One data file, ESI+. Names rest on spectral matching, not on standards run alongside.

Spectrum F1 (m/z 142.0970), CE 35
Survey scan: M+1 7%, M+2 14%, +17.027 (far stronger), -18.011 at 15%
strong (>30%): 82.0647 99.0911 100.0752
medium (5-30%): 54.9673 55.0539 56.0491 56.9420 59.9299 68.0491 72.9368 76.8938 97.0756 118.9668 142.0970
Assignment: Composition C6H12N3O+; not identified further. Estimated probability 0.95. RT 8.0 min.
Fragment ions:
  142.0970: precursor
  100.0752: C5H10NO+ (loss of CH2N2)
  99.0911: C5H11N2+ (loss of HNCO)
  97.0756: C5H9N2+ (loss of CH3NO)
  82.0647: C5H8N+ (loss of CH4N2O)
  68.0491: C4H6N+ (loss of C2H6N2O)
  56.0491: C3H6N+ (loss of C3H6N2O)
  55.0539: C4H7+ (loss of C2H5N3O)

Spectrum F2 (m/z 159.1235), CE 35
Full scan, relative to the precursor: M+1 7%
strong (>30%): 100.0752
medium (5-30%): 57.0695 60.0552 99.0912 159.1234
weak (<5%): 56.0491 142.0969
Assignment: C6H15N4O+; most likely C6H14N4O as [M+H]+. No structure assigned. Estimated probability 0.99. RT 8.0 min.
Fragment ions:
  159.1234: precursor
  100.0752: C5H10NO+ (loss of CH5N3)
  99.0912: C5H11N2+ (loss of CH4N2O)
  57.0695: C4H9+

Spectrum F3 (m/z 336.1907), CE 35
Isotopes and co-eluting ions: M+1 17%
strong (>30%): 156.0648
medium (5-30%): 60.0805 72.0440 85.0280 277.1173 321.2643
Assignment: Formula only (level 4): C17H25N3O4, [M+H]+. RT 8.0 min.
Fragment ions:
  277.1173: C14H17N2O4+ (loss of C3H9N)
  156.0648: C7H10NO3+
  85.0280: C4H5O2+
  72.0440: C3H6NO+
  60.0805: C3H10N+

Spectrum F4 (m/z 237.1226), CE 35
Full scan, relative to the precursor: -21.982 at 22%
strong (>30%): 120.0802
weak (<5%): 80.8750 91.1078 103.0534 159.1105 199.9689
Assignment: C12H17N2O3+; most likely C12H16N2O3 as [M+H]+. No structure assigned. Estimated probability 0.91. RT 8.0 min.
Ranked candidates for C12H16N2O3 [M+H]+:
  10% Ala-phe, CC(N)C(=O)NC(Cc1ccccc1)C(=O)O
  90% none of these
Fragment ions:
  120.0802: C8H10N+
  103.0534: C8H7+

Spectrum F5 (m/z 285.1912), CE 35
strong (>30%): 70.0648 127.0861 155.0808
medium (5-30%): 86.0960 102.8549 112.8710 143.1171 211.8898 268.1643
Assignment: C13H25N4O3+; most likely C13H24N4O3 as [M+H]+. No structure assigned. Class: Polypeptides. Estimated probability 0.97. RT 8.0 min.
Ranked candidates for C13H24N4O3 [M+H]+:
  6% CC(C)CC(NC(=O)C1CCCN1C(=O)CN)C(N)=O (in silico)
  4% CCC(C)C(NC(=O)C1CCCN1C(=O)CN)C(N)=O (in silico)
  90% none of these
Fragment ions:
  268.1643: C13H22N3O3+ (loss of NH3)
  155.0808: C7H11N2O2+
  143.1171: C7H15N2O+
  127.0861: C6H11N2O+
  86.0960: C5H12N+
  70.0648: C4H8N+

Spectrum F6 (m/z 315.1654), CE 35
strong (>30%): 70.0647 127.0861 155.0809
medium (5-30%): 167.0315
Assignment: C13H23N4O5+; most likely C13H22N4O5 as [M+H]+. No structure assigned. Class: Polypeptides. Estimated probability 0.94. RT 8.0 min.
Ranked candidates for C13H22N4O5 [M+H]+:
  21% CC(N)C(=O)NCC(=O)N1CCCC1C(=O)NC(C)C(=O)O (in silico)
  79% none of these
Fragment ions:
  167.0315: C6H5N3O3+•
  155.0809: C7H11N2O2+
  127.0861: C6H11N2O+
  70.0647: C4H8N+

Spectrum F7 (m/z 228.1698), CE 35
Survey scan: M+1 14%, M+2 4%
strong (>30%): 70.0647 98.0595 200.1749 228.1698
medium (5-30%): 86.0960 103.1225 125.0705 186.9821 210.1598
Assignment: Composition C11H22N3O2+; not identified further. Class: Carboxylic acids and derivatives. Estimated probability 0.99. RT 8.0 min.
Fragment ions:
  228.1698: precursor
  210.1598: C11H20N3O+ (loss of H2O)
  200.1749: C10H22N3O+ (loss of CO)
  125.0705: C6H9N2O+
  103.1225: C5H15N2+
  98.0595: C5H8NO+
  86.0960: C5H12N+
  70.0647: C4H8N+

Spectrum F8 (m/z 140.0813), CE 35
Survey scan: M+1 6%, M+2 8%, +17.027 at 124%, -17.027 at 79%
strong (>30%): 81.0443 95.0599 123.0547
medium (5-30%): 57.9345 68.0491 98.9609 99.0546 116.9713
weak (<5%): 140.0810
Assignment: Composition C6H10N3O+; not identified further. Estimated probability 1.00. RT 8.0 min.
Fragment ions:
  140.0810: precursor
  123.0547: C6H7N2O+ (loss of NH3)
  99.0546: C4H7N2O+ (loss of C2H3N)
  95.0599: C5H7N2+ (loss of CH3NO)
  81.0443: C4H5N2+ (loss of C2H5NO)
  68.0491: C4H6N+ (loss of C2H4N2O)

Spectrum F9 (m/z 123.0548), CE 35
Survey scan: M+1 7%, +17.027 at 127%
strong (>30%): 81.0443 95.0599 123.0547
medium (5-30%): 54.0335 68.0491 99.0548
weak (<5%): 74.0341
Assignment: Composition C6H7N2O+; not identified further. Class: Azoles. Estimated probability 1.00. RT 8.0 min.
Fragment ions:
  123.0547: precursor
  95.0599: C5H7N2+ (loss of CO)
  81.0443: C4H5N2+ (loss of C2H2O)
  68.0491: C4H6N+ (loss of C2HNO)
  54.0335: C3H4N+ (loss of C3H3NO)

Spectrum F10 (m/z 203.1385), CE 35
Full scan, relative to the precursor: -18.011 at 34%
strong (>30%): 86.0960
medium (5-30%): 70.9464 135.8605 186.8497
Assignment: Composition C9H19N2O3+; not identified further. Class: Carboxylic acids and derivatives. Estimated probability 0.95. RT 8.0 min.
Ranked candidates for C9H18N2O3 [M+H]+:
  30% Leu-ala, CC(C)CC(N)C(=O)NC(C)C(=O)O
  7% Ala-Leu, CC(C)CC(NC(=O)C(C)N)C(=O)O
  63% none of these
Fragment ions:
  86.0960: C5H12N+

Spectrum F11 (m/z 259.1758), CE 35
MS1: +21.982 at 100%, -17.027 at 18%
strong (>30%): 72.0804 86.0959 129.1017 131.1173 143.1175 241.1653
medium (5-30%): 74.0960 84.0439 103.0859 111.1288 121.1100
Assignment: C11H23N4O3+; most likely C11H22N4O3 as [M+H]+. No structure assigned. Estimated probability 0.84. RT 8.0 min.
Fragment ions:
  241.1653: C11H21N4O2+ (loss of H2O)
  143.1175: C7H15N2O+
  131.1173: C6H15N2O+
  129.1017: C6H13N2O+
  103.0859: C4H11N2O+
  86.0959: C5H12N+
  84.0439: C4H6NO+
  74.0960: C4H12N+
  72.0804: C4H10N+

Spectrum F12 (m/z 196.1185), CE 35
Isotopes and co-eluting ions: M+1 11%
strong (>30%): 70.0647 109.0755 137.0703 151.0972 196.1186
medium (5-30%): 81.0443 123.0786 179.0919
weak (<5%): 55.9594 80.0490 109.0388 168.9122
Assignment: C8H14N5O+; most likely C8H13N5O as [M+H]+. No structure assigned. Estimated probability 0.75. RT 8.1 min.
Fragment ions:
  196.1186: precursor
  179.0919: C8H11N4O+ (loss of NH3)
  151.0972: C7H11N4+ (loss of CH3NO)
  137.0703: C7H9N2O+ (loss of CH5N3)
  123.0786: C6H9N3+•
  109.0755: C6H9N2+ (loss of C2H5N3O)
  109.0388: C5H5N2O+ (loss of C3H9N3)
  81.0443: C4H5N2+
  80.0490: C5H6N+
  70.0647: C4H8N+

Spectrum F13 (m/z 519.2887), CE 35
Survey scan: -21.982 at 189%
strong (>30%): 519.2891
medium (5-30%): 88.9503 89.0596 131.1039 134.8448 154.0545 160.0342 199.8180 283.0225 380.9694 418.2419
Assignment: No confident match or formula. RT 8.1 min.

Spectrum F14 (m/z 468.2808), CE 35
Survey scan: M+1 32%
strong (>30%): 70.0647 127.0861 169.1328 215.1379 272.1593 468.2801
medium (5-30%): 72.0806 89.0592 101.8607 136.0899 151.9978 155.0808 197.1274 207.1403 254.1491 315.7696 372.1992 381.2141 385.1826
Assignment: C22H38N5O6+; most likely C22H37N5O6 as [M+H]+. No structure assigned. Class: Polypeptides. Estimated probability 0.93. RT 8.1 min.
Ranked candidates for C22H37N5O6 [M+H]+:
  22% CC(C)C(NC(=O)C1CCCN1C(=O)CNC(=O)C(NC(=O)C1CCCN1)C(C)C)C(=O)O (in silico)
  78% none of these
Fragment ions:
  468.2801: precursor
  381.2141: C21H27N5O2+•
  372.1992: C16H28N4O6+•
  272.1593: C12H22N3O4+
  254.1491: C12H20N3O3+
  215.1379: C10H19N2O3+
  197.1274: C10H17N2O2+
  169.1328: C9H17N2O+
  155.0808: C7H11N2O2+
  127.0861: C6H11N2O+
  72.0806: C4H10N+
  70.0647: C4H8N+

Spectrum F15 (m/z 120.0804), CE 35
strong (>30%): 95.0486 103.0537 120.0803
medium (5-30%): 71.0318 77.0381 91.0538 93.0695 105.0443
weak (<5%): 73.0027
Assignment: Composition C8H10N+; not identified further. Possibly formed in the source. Estimated probability 1.00. RT 8.1 min.
Fragment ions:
  120.0803: precursor
  103.0537: C8H7+ (loss of NH3)
  93.0695: C7H9+ (loss of HCN)
  91.0538: C7H7+ (loss of CH3N)
  77.0381: C6H5+ (loss of C2H5N)

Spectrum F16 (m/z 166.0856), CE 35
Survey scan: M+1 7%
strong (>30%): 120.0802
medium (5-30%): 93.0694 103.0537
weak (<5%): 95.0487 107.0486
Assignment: [M+H]+ of Phenylalanine (C9H11NO2); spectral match. NC(Cc1ccccc1)C(=O)O. (Organic acids and derivatives / Carboxylic acids and derivatives). RT 8.1 min.
Fragment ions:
  120.0802: C8H10N+ phenylalanine immonium
  107.0486: C7H7O+ (loss of C2H5NO)
  103.0537: C8H7+ (loss of CH5NO2)
  95.0487: C6H7O+ (loss of C3H5NO)
  93.0694: C7H9+ (piece *Cc1ccccc1)

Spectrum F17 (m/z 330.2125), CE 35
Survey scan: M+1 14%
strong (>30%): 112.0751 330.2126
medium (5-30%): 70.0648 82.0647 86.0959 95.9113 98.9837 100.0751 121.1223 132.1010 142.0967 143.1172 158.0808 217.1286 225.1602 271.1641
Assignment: C14H28N5O4+; most likely C14H27N5O4 as [M+H]+. No structure assigned. Class: Carboxylic acids and derivatives. Estimated probability 0.98. RT 8.1 min.
Fragment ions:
  330.2126: precursor
  271.1641: C13H23N2O4+ (loss of CH5N3)
  217.1286: C8H17N4O3+
  158.0808: C7H12NO3+
  143.1172: C7H15N2O+
  142.0967: C6H12N3O+
  132.1010: C6H14NO2+
  112.0751: C6H10NO+
  100.0751: C5H10NO+
  86.0959: C5H12N+
  82.0647: C5H8N+
  70.0648: C4H8N+

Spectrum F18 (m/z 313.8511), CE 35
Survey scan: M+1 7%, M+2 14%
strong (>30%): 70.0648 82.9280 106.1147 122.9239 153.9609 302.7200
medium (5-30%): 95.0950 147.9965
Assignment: No annotation. RT 8.1 min.

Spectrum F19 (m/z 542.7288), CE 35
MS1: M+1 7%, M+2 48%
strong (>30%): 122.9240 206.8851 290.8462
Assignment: Not annotated. RT 8.1 min.

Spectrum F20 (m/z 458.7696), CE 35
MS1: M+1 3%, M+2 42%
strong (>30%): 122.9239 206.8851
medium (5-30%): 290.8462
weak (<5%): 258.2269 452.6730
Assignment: Unknown. RT 8.1 min.

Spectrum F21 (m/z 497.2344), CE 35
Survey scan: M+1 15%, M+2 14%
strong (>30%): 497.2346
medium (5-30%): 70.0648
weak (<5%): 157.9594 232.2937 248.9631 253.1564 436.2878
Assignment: Unassigned. RT 8.1 min.

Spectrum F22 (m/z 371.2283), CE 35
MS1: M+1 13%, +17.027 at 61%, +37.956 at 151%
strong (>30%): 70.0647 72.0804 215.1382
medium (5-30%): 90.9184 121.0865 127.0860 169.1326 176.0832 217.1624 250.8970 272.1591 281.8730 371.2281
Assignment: C17H31N4O5+; most likely C17H30N4O5 as [M+H]+. No structure assigned. Class: Polypeptides. Estimated probability 0.92. RT 8.2 min.
Ranked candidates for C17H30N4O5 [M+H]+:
  21% CC(C)C(NC(=O)C1CCCN1C(=O)C(NC(=O)CN)C(C)C)C(=O)O (in silico)
  79% none of these
Fragment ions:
  371.2281: precursor
  272.1591: C12H22N3O4+ (loss of C5H9NO)
  215.1382: C10H19N2O3+
  176.0832: C11H12O2+•
  169.1326: C9H17N2O+
  127.0860: C6H11N2O+
  72.0804: C4H10N+
  70.0647: C4H8N+

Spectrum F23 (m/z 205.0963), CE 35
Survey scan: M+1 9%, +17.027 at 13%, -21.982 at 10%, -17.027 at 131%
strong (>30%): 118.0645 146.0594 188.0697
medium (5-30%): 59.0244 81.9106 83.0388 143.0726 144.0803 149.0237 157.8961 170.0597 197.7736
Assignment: C11H12N2O2, [M+H]+: Tryptophan or an isomer (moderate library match). C(=O)(O)C(N)Cc1c[nH]c2ccccc12 Could also be O=C(O)CNCc1c[nH]c2ccccc12. (Organoheterocyclic compounds / Indoles and derivatives). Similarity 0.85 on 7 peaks. RT 8.2 min.
Fragment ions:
  188.0697: C11H10NO2+ (loss of NH3)
  170.0597: C11H8NO+ (loss of H2O + NH3)
  146.0594: C9H8NO+ (loss of C2H5NO)
  144.0803: C10H10N+ (loss of CH3NO2)
  143.0726: C10H9N+•
  118.0645: C8H8N+ (loss of C3H5NO2)

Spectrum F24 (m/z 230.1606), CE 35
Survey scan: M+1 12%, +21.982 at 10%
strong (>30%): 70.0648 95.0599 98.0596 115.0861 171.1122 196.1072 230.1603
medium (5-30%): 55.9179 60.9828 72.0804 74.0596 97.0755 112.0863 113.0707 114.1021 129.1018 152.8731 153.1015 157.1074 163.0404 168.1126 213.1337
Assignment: C9H20N5O2+; most likely C9H19N5O2 as [M+H]+. No structure assigned. Class: Carboxylic acids and derivatives. Estimated probability 0.98. RT 8.2 min.
Ranked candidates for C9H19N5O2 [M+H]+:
  30% 2-amino-5-(diaminomethylideneamino)-N-propanoylpentanamide, CCC(=O)NC(=O)C(N)CCCN=C(N)N
  7% CCC(=O)NC(CCCN=C(N)N)C(N)=O (in silico)
  3% CC(=O)CNC(=O)C(N)CCCN=C(N)N
  60% none of these
Fragment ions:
  230.1603: precursor
  213.1337: C9H17N4O2+ (loss of NH3)
  171.1122: C8H15N2O2+ (loss of CH5N3)
  168.1126: C8H14N3O+ (loss of CH6N2O)
  157.1074: C6H13N4O+ (loss of C3H7NO)
  153.1015: C8H13N2O+ (loss of CH7N3O)
  129.1018: C6H13N2O+
  115.0861: C5H11N2O+
  114.1021: C5H12N3+
  113.0707: C5H9N2O+
  112.0863: C5H10N3+
  98.0596: C5H8NO+
  97.0755: C5H9N2+
  95.0599: C5H7N2+
  74.0596: C3H8NO+
  72.0804: C4H10N+
  70.0648: C4H8N+

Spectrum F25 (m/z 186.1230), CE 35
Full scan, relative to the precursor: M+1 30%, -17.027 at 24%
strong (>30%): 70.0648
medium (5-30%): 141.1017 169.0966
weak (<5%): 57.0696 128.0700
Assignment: No confident match or formula. RT 8.2 min.

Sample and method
Organism or sample type: Homo sapiens
Mass spectrometer: Obitrap ID-X Tribrid
Sample metadata: method: HILIC, positive ESI, metabolomics; time: 834 days post-mortem; material: tibial bone; decomposition stage: Skeletonised; clinical group: deceased body donor
Title: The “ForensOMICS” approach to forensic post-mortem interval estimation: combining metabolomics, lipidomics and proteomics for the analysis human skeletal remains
